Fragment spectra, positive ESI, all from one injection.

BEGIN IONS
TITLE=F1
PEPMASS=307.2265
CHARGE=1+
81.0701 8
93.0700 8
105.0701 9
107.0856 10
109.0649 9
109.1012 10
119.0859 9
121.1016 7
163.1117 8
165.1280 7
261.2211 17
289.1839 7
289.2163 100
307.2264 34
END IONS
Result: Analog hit: FA 18:2;O3 | [M+H-2H2O]+ | delta +14.0157 | +CH2. 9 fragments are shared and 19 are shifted. That gives C19H31O3+. The scaffold is a hypothesis. It comes off at 247 s.
Fragment ions: 81.0701 C6H9+; 93.0700 C7H9+; 105.0701 C8H9+; 107.0856 C8H11+; 109.0649 C7H9O+; 109.1012 C8H13+; 119.0859 C9H11+; 121.1016 C9H13+; 163.1117 C11H15O+; 165.1280 C11H17O+; 261.2211 C18H29O+; 289.2163 C19H29O2+; 307.2264 C19H31O3+ (precursor)

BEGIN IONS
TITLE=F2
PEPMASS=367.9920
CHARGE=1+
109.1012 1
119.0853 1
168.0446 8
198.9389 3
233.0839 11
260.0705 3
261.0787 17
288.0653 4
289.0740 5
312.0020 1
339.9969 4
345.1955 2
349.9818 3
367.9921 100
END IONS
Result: Likely formula C18H10BrNO3 ([M+H]+, ion C18H11BrNO3+). It comes off at 248 s.
Chance of each structure for C18H10BrNO3 [M+H]+: 18% 3-[(6-bromo-4-oxochromen-3-yl)methylidene]-1H-indol-2-one, O=C1Nc2ccccc2C1=Cc1coc2ccc(Br)cc2c1=O; 12% 5-bromo-2-(3-hydroxyquinolin-2-yl)indene-1,3-dione, O=C1c2ccc(Br)cc2C(=O)C1c1nc2ccccc2cc1O; 3% C.I. Disperse Yellow 64, O=C1c2ccccc2C(=O)C1c1nc2ccccc2c(Br)c1O; 67% something else
Fragment ions: 168.0446 C11H6NO+; 198.9389 C7H4BrO2+; 233.0839 C16H11NO+•; 260.0705 C17H10NO2+; 261.0787 C17H11NO2+•; 288.0653 C18H10NO3+; 289.0740 C18H11NO3+•; 312.0020 C16H11BrNO+; 339.9969 C17H11BrNO2+; 349.9818 C18H9BrNO2+; 367.9921 C18H11BrNO3+ (precursor)

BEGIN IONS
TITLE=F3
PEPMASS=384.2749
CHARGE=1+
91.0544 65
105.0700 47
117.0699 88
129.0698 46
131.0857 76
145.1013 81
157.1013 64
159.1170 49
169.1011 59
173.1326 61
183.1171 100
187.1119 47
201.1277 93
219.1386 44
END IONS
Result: Likely formula C21H34O5 ([M+NH4]+, ion C21H38NO5+). It comes off at 249 s.
Fragment ions: 91.0544 C7H7+; 105.0700 C8H9+; 117.0699 C9H9+; 129.0698 C10H9+; 131.0857 C10H11+; 145.1013 C11H13+; 157.1013 C12H13+; 159.1170 C12H15+; 169.1011 C13H13+; 173.1326 C13H17+; 183.1171 C14H15+; 187.1119 C13H15O+; 201.1277 C14H17O+

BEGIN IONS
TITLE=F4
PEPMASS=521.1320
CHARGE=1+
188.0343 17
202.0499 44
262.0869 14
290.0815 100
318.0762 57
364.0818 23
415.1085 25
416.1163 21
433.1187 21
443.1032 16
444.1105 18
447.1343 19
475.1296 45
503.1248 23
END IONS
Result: Level 4: C23H17FN8O6 | [M+H]+. It comes off at 250 s.
Fragment ions: 188.0343 C10H6NO3+; 202.0499 C11H8NO3+; 415.1085 C22H14FN5O3+•; 416.1163 C22H15FN5O3+; 475.1296 C22H16FN8O4+; 503.1248 C23H16FN8O5+

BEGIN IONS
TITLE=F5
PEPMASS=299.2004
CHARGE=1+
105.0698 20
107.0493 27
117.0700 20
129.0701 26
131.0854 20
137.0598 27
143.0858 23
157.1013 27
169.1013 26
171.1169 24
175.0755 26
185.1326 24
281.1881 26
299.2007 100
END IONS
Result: The ion is C20H27O2+. It comes off at 261 s.
Fragment ions: 105.0698 C8H9+; 107.0493 C7H7O+; 117.0700 C9H9+; 129.0701 C10H9+; 131.0854 C10H11+; 137.0598 C8H9O2+; 143.0858 C11H11+; 157.1013 C12H13+; 169.1013 C13H13+; 171.1169 C13H15+; 175.0755 C11H11O2+; 185.1326 C14H17+; 299.2007 C20H27O2+ (precursor)

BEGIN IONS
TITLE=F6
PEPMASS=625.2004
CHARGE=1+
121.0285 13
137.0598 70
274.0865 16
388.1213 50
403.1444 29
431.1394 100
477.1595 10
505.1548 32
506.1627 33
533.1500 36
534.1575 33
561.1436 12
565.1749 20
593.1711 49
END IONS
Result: Likely formula C38H28N2O7 ([M+H]+, ion C38H29N2O7+). It comes off at 264 s.
Chance of each structure for C38H28N2O7 [M+H]+: 11% COC(c1ccc(O)cc1)C1(OC)C(=O)C(=C2C(=O)C(=Cc3ccc(O)cc3O)c3[nH]c4ccccc4c32)c2c1[nH]c1ccccc21 (in silico); 3% COC(c1ccc(O)cc1)C1(OC)C(=O)C(=C2C(=O)C(=Cc3ccc(O)c(O)c3)c3[nH]c4ccccc4c32)c2c1[nH]c1ccccc21 (in silico); 86% something else
Fragment ions: 121.0285 C7H5O2+; 137.0598 C8H9O2+; 274.0865 C18H12NO2+; 388.1213 C26H16N2O2+•; 403.1444 C27H19N2O2+; 431.1394 C28H19N2O3+; 477.1595 C33H21N2O2+; 505.1548 C34H21N2O3+; 506.1627 C34H22N2O3+•; 533.1500 C35H21N2O4+; 561.1436 C36H21N2O5+; 565.1749 C36H25N2O5+; 593.1711 C37H25N2O6+

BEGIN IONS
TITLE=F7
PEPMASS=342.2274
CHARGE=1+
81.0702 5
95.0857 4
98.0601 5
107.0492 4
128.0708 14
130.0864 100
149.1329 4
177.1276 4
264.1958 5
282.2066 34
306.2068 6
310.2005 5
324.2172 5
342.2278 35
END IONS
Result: The ion is C18H32NO5+. Class: Carboxylic acids and derivatives. It comes off at 268 s.
Fragment ions: 81.0702 C6H9+; 98.0601 C5H8NO+; 128.0708 C6H10NO2+; 130.0864 C6H12NO2+; 149.1329 C11H17+; 177.1276 C12H17O+; 264.1958 C16H26NO2+; 282.2066 C16H28NO3+; 306.2068 C18H28NO3+; 310.2005 C17H28NO4+; 324.2172 C18H30NO4+; 342.2278 C18H32NO5+ (precursor)

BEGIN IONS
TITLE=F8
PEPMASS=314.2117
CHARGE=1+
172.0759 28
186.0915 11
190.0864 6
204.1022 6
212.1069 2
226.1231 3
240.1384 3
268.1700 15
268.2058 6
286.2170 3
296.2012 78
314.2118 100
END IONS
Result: Ion formula probably C20H28NO2+. It comes off at 272 s.
Fragment ions: 172.0759 C11H10NO+; 186.0915 C12H12NO+; 190.0864 C11H12NO2+; 204.1022 C12H14NO2+; 268.1700 C18H22NO+; 268.2058 C19H26N+; 296.2012 C20H26NO+; 314.2118 C20H28NO2+ (precursor)

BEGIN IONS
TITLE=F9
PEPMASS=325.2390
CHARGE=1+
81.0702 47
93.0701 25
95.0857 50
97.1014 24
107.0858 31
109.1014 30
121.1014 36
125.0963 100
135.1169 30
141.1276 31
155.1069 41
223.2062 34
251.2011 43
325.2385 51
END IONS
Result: The ion is C19H33O4+. It comes off at 273 s.
Fragment ions: 81.0702 C6H9+; 93.0701 C7H9+; 95.0857 C7H11+; 97.1014 C7H13+; 107.0858 C8H11+; 109.1014 C8H13+; 121.1014 C9H13+; 125.0963 C8H13O+; 135.1169 C10H15+; 141.1276 C9H17O+; 155.1069 C9H15O2+; 223.2062 C15H27O+; 251.2011 C16H27O2+; 325.2385 C19H33O4+ (precursor)

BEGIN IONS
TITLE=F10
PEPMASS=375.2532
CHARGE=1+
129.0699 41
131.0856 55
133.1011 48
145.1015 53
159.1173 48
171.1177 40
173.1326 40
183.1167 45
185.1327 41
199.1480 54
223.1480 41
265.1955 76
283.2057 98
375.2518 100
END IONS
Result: The ion is C23H35O4+. It comes off at 276 s.
Fragment ions: 129.0699 C10H9+; 131.0856 C10H11+; 133.1011 C10H13+; 145.1015 C11H13+; 159.1173 C12H15+; 171.1177 C13H15+; 173.1326 C13H17+; 183.1167 C14H15+; 185.1327 C14H17+; 199.1480 C15H19+; 265.1955 C20H25+; 283.2057 C20H27O+; 375.2518 C23H35O4+ (precursor)

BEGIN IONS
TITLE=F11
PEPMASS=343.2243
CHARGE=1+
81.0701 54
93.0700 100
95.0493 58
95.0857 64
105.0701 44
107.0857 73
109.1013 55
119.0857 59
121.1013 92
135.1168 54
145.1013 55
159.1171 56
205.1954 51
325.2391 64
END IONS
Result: Ion formula probably C20H32NaO3+. It comes off at 276 s.
Fragment ions: 81.0701 C6H9+; 93.0700 C7H9+; 95.0493 C6H7O+; 95.0857 C7H11+; 105.0701 C8H9+; 107.0857 C8H11+; 109.1013 C8H13+; 119.0857 C9H11+; 121.1013 C9H13+; 135.1168 C10H15+; 145.1013 C11H13+; 159.1171 C12H15+; 205.1954 C15H25+

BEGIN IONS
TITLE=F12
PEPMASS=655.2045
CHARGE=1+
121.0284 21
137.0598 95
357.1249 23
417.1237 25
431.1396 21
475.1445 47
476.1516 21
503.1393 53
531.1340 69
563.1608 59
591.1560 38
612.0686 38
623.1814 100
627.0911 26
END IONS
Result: Likely formula C39H30N2O8 ([M+H]+, ion C39H31N2O8+). It comes off at 280 s.
Fragment ions: 121.0284 C7H5O2+; 137.0598 C8H9O2+; 357.1249 C22H17N2O3+; 417.1237 C27H17N2O3+; 431.1396 C28H19N2O3+; 475.1445 C33H19N2O2+; 476.1516 C30H22NO5+; 503.1393 C34H19N2O3+; 531.1340 C32H21NO7+•; 563.1608 C36H23N2O5+; 591.1560 C37H23N2O6+; 623.1814 C38H27N2O7+

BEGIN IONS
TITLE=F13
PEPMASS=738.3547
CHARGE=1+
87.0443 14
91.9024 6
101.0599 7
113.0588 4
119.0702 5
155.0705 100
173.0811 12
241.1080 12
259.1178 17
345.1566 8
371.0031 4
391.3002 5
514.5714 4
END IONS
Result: Likely formula C33H52O17 ([M+NH4]+, ion C33H56NO17+). It comes off at 281 s.
Chance of each structure for C33H52O17 [M+NH4]+: 19% COC(=O)CC(C)OC(=O)CC(C)OC(=O)CC(C)OC(=O)CC(C)OC(=O)CC(C)OC(=O)CC(C)OC(=O)CC(C)OC(=O)CC(C)O (in silico); 81% something else
Fragment ions: 87.0443 C4H7O2+; 101.0599 C5H9O2+; 119.0702 C5H11O3+; 155.0705 C8H11O3+; 173.0811 C8H13O4+; 241.1080 C12H17O5+; 259.1178 C12H19O6+; 391.3002 C28H39O+

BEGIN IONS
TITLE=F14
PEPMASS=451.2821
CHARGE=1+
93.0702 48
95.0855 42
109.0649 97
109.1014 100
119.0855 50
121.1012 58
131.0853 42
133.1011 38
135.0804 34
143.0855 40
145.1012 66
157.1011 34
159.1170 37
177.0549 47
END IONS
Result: The ion is C29H39O4+. It comes off at 285 s.
Fragment ions: 93.0702 C7H9+; 95.0855 C7H11+; 109.0649 C7H9O+; 109.1014 C8H13+; 119.0855 C9H11+; 121.1012 C9H13+; 131.0853 C10H11+; 133.1011 C10H13+; 135.0804 C9H11O+; 143.0855 C11H11+; 145.1012 C11H13+; 157.1011 C12H13+; 159.1170 C12H15+; 177.0549 C10H9O3+

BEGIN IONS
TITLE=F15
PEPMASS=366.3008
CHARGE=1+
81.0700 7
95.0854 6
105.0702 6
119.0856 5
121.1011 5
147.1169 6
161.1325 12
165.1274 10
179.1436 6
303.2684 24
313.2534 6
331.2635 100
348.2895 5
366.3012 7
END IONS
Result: The ion is C22H40NO3+. It comes off at 288 s.
Fragment ions: 81.0700 C6H9+; 95.0854 C7H11+; 105.0702 C8H9+; 119.0856 C9H11+; 121.1011 C9H13+; 147.1169 C11H15+; 161.1325 C12H17+; 165.1274 C11H17O+; 179.1436 C12H19O+; 303.2684 C21H35O+; 313.2534 C22H33O+; 331.2635 C22H35O2+; 348.2895 C22H38NO2+; 366.3012 C22H40NO3+ (precursor)

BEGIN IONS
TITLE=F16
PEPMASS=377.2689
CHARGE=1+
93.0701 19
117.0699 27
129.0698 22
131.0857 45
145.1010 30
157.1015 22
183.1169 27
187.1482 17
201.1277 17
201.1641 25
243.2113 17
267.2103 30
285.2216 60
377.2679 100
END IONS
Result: The ion is C23H37O4+. It comes off at 290 s.
Fragment ions: 93.0701 C7H9+; 117.0699 C9H9+; 129.0698 C10H9+; 131.0857 C10H11+; 145.1010 C11H13+; 157.1015 C12H13+; 183.1169 C14H15+; 187.1482 C14H19+; 201.1277 C14H17O+; 201.1641 C15H21+; 243.2113 C18H27+; 267.2103 C20H27+; 285.2216 C20H29O+; 377.2679 C23H37O4+ (precursor)

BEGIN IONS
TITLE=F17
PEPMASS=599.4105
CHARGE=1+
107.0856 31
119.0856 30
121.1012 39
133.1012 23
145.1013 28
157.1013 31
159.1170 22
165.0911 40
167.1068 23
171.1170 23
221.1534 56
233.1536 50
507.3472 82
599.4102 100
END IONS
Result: The ion is C40H55O4+. Class: Prenol lipids. It comes off at 290 s.
Fragment ions: 107.0856 C8H11+; 119.0856 C9H11+; 121.1012 C9H13+; 133.1012 C10H13+; 145.1013 C11H13+; 157.1013 C12H13+; 159.1170 C12H15+; 165.0911 C10H13O2+; 167.1068 C10H15O2+; 171.1170 C13H15+; 221.1534 C14H21O2+; 233.1536 C15H21O2+; 507.3472 C33H47O4+; 599.4102 C40H55O4+ (precursor)

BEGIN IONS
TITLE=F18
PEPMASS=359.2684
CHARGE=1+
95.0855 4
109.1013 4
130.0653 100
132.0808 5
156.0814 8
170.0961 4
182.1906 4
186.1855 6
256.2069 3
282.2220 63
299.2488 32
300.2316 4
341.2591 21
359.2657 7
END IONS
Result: Likely formula C22H34N2O2 ([M+H]+, ion C22H35N2O2+). Class: Indoles and derivatives. It comes off at 290 s.
Chance of each structure for C22H34N2O2 [M+H]+: 20% CCCCCCCCCC(O)C(Cc1c[nH]c2ccccc12)NC(C)=O (in silico); 80% something else
Fragment ions: 95.0855 C7H11+; 109.1013 C8H13+; 130.0653 C9H8N+; 132.0808 C9H10N+; 156.0814 C11H10N+; 182.1906 C12H24N+; 186.1855 C11H24NO+; 282.2220 C20H28N+; 299.2488 C20H31N2+; 341.2591 C22H33N2O+; 359.2657 C22H35N2O2+ (precursor)

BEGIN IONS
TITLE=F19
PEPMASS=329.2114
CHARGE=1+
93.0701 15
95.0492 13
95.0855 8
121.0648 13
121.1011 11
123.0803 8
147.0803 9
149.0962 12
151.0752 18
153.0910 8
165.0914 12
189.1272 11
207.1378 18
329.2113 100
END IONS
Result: The ion is C21H29O3+. It comes off at 294 s.
Fragment ions: 93.0701 C7H9+; 95.0492 C6H7O+; 95.0855 C7H11+; 121.0648 C8H9O+; 121.1011 C9H13+; 123.0803 C8H11O+; 147.0803 C10H11O+; 149.0962 C10H13O+; 151.0752 C9H11O2+; 153.0910 C9H13O2+; 165.0914 C10H13O2+; 189.1272 C13H17O+; 207.1378 C13H19O2+; 329.2113 C21H29O3+ (precursor)

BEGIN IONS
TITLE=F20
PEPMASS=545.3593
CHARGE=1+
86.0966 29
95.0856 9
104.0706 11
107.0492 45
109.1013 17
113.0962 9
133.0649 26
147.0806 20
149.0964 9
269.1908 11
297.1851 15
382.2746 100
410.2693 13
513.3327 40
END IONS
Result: Likely formula C31H48N2O6 ([M+H]+, ion C31H49N2O6+). It comes off at 297 s.
Fragment ions: 86.0966 C5H12N+; 95.0856 C7H11+; 104.0706 C4H10NO2+; 107.0492 C7H7O+; 109.1013 C8H13+; 113.0962 C7H13O+; 133.0649 C9H9O+; 147.0806 C10H11O+; 149.0964 C10H13O+; 269.1908 C19H25O+; 297.1851 C20H25O2+; 382.2746 C25H36NO2+; 410.2693 C26H36NO3+; 513.3327 C30H45N2O5+

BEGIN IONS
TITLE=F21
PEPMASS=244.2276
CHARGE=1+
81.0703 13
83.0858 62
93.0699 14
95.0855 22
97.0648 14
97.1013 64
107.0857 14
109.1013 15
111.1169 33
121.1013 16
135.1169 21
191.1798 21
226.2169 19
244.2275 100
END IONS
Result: The ion is C14H30NO2+. It comes off at 297 s.
Fragment ions: 81.0703 C6H9+; 83.0858 C6H11+; 93.0699 C7H9+; 95.0855 C7H11+; 97.0648 C6H9O+; 97.1013 C7H13+; 107.0857 C8H11+; 109.1013 C8H13+; 111.1169 C8H15+; 121.1013 C9H13+; 191.1798 C14H23+; 226.2169 C14H28NO+; 244.2275 C14H30NO2+ (precursor)

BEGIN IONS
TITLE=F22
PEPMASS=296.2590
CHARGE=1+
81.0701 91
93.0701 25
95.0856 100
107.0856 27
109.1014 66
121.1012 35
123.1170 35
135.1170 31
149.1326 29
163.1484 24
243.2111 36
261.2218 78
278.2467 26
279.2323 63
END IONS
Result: The ion is C18H34NO2+. It comes off at 297 s.
Fragment ions: 81.0701 C6H9+; 93.0701 C7H9+; 95.0856 C7H11+; 107.0856 C8H11+; 109.1014 C8H13+; 121.1012 C9H13+; 123.1170 C9H15+; 135.1170 C10H15+; 149.1326 C11H17+; 163.1484 C12H19+; 243.2111 C18H27+; 261.2218 C18H29O+; 279.2323 C18H31O2+

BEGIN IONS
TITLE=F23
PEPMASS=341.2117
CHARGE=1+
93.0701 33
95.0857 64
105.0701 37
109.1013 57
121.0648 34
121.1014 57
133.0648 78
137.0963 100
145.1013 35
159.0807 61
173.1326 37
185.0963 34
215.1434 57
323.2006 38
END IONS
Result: The ion is C22H29O3+. It comes off at 297 s.
Fragment ions: 93.0701 C7H9+; 95.0857 C7H11+; 105.0701 C8H9+; 109.1013 C8H13+; 121.0648 C8H9O+; 121.1014 C9H13+; 133.0648 C9H9O+; 137.0963 C9H13O+; 145.1013 C11H13+; 159.0807 C11H11O+; 173.1326 C13H17+; 185.0963 C13H13O+; 215.1434 C15H19O+; 323.2006 C22H27O2+

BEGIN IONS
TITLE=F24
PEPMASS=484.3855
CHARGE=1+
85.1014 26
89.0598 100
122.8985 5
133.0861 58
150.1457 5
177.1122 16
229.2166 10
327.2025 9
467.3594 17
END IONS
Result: Likely formula C24H50O8 ([M+NH4]+, ion C24H54NO8+). It comes off at 298 s.
Chance of each structure for C24H50O8 [M+NH4]+: 49% CCCCCCCCCCOCCOCCOCCOCCOCCOCCOCCO; 4% CC(C)CCCCCCCOCCOCCOCCOCCOCCOCCOCCO; 47% something else
Fragment ions: 85.1014 C6H13+; 89.0598 C4H9O2+; 133.0861 C6H13O3+; 177.1122 C8H17O4+; 229.2166 C14H29O2+; 327.2025 C14H31O8+; 467.3594 C24H51O8+

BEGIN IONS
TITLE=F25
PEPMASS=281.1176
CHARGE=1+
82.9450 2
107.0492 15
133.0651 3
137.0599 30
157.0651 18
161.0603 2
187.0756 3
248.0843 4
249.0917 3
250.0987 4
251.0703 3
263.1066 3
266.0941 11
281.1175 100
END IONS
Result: The ion is C18H17O3+. It comes off at 300 s.
Fragment ions: 107.0492 C7H7O+; 133.0651 C9H9O+; 137.0599 C8H9O2+; 157.0651 C11H9O+; 161.0603 C10H9O2+; 187.0756 C12H11O2+; 248.0843 C17H12O2+•; 249.0917 C17H13O2+; 250.0987 C17H14O2+•; 251.0703 C16H11O3+; 263.1066 C18H15O2+; 266.0941 C17H14O3+•; 281.1175 C18H17O3+ (precursor)

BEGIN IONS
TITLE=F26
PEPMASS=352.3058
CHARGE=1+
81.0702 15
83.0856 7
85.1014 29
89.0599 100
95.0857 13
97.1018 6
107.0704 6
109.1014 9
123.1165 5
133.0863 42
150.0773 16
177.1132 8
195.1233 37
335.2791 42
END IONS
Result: Likely formula C18H38O5 ([M+NH4]+, ion C18H42NO5+). Class: Organooxygen compounds. It comes off at 301 s.
Chance of each structure for C18H38O5 [M+NH4]+: 37% 2-[2-[2-(2-decoxyethoxy)ethoxy]ethoxy]ethanol, CCCCCCCCCCOCCOCCOCCOCCO; 5% 2-[2-[2-[2-(8-methylnonoxy)ethoxy]ethoxy]ethoxy]ethanol, CC(C)CCCCCCCOCCOCCOCCOCCO; 58% something else
Fragment ions: 81.0702 C6H9+; 83.0856 C6H11+; 85.1014 C6H13+; 95.0857 C7H11+; 97.1018 C7H13+; 107.0704 C4H11O3+; 109.1014 C8H13+; 123.1165 C9H15+; 195.1233 C8H19O5+; 335.2791 C18H39O5+

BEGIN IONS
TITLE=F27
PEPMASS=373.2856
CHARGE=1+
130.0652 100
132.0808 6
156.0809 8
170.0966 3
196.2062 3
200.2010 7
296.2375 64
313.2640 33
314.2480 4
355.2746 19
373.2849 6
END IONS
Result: Likely formula C23H36N2O2 ([M+H]+, ion C23H37N2O2+). Class: Indoles and derivatives. It comes off at 306 s.
Chance of each structure for C23H36N2O2 [M+H]+: 20% CCCCCCCCCCC(O)C(Cc1c[nH]c2ccccc12)NC(C)=O (in silico); 80% something else
Fragment ions: 130.0652 C9H8N+; 132.0808 C9H10N+; 156.0809 C11H10N+; 200.2010 C12H26NO+; 296.2375 C21H30N+; 313.2640 C21H33N2+; 314.2480 C21H32NO+; 355.2746 C23H35N2O+; 373.2849 C23H37N2O2+ (precursor)

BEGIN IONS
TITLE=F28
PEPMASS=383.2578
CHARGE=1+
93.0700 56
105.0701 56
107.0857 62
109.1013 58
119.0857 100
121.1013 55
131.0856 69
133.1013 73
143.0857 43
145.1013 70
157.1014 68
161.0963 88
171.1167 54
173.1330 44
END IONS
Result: The ion is C25H35O3+. Class: Prenol lipids. It comes off at 308 s.
Fragment ions: 93.0700 C7H9+; 105.0701 C8H9+; 107.0857 C8H11+; 109.1013 C8H13+; 119.0857 C9H11+; 121.1013 C9H13+; 131.0856 C10H11+; 133.1013 C10H13+; 143.0857 C11H11+; 145.1013 C11H13+; 157.1014 C12H13+; 161.0963 C11H13O+; 171.1167 C13H15+; 173.1330 C13H17+

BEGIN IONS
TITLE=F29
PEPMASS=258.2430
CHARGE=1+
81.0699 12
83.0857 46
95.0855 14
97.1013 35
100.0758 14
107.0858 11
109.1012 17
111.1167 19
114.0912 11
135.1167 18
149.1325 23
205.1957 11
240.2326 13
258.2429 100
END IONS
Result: The ion is C15H32NO2+. Class: Fatty Acyls. It comes off at 314 s.
Fragment ions: 81.0699 C6H9+; 83.0857 C6H11+; 95.0855 C7H11+; 97.1013 C7H13+; 100.0758 C5H10NO+; 107.0858 C8H11+; 109.1012 C8H13+; 111.1167 C8H15+; 114.0912 C6H12NO+; 135.1167 C10H15+; 205.1957 C15H25+; 240.2326 C15H30NO+; 258.2429 C15H32NO2+ (precursor)

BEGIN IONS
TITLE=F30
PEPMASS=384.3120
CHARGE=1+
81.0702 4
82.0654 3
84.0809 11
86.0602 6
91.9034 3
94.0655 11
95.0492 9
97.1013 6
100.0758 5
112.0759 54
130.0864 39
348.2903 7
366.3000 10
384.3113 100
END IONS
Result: The ion is C22H42NO4+. It comes off at 315 s.
Fragment ions: 81.0702 C6H9+; 82.0654 C5H8N+; 84.0809 C5H10N+; 86.0602 C4H8NO+; 94.0655 C6H8N+; 95.0492 C6H7O+; 97.1013 C7H13+; 100.0758 C5H10NO+; 112.0759 C6H10NO+; 130.0864 C6H12NO2+; 348.2903 C22H38NO2+; 366.3000 C22H40NO3+; 384.3113 C22H42NO4+ (precursor)

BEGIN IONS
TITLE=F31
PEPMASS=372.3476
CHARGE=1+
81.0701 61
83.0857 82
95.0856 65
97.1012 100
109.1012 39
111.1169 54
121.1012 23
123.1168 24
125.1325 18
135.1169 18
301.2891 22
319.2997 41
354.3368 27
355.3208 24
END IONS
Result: The ion is C22H46NO3+. It comes off at 316 s.
Fragment ions: 81.0701 C6H9+; 83.0857 C6H11+; 95.0856 C7H11+; 97.1012 C7H13+; 109.1012 C8H13+; 111.1169 C8H15+; 121.1012 C9H13+; 123.1168 C9H15+; 125.1325 C9H17+; 135.1169 C10H15+; 301.2891 C22H37+; 319.2997 C22H39O+; 354.3368 C22H44NO2+; 355.3208 C22H43O3+

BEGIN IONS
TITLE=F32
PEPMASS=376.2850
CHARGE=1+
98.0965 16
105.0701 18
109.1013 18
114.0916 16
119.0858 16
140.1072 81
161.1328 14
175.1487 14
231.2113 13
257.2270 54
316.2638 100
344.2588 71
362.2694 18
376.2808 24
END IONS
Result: The ion is C23H38NO3+. It comes off at 319 s.
Fragment ions: 98.0965 C6H12N+; 105.0701 C8H9+; 109.1013 C8H13+; 114.0916 C6H12NO+; 119.0858 C9H11+; 140.1072 C8H14NO+; 161.1328 C12H17+; 175.1487 C13H19+; 231.2113 C17H27+; 257.2270 C19H29+; 316.2638 C21H34NO+; 344.2588 C22H34NO2+; 362.2694 C22H36NO3+; 376.2808 C23H38NO3+ (precursor)

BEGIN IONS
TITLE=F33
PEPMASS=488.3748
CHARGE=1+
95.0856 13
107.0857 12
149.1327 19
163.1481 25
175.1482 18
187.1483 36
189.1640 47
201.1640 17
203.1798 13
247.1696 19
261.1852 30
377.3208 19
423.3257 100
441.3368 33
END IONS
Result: The ion is C30H50NO4+. Class: Prenol lipids. It comes off at 322 s.
Fragment ions: 95.0856 C7H11+; 107.0857 C8H11+; 149.1327 C11H17+; 163.1481 C12H19+; 175.1482 C13H19+; 187.1483 C14H19+; 189.1640 C14H21+; 201.1640 C15H21+; 203.1798 C15H23+; 247.1696 C16H23O2+; 261.1852 C17H25O2+; 377.3208 C28H41+; 423.3257 C29H43O2+; 441.3368 C29H45O3+

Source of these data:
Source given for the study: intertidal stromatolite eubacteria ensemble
MS platform: Q Exactive
Preparation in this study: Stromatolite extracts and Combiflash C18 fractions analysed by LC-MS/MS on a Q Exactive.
This injection: setting: intertidal pool
Project: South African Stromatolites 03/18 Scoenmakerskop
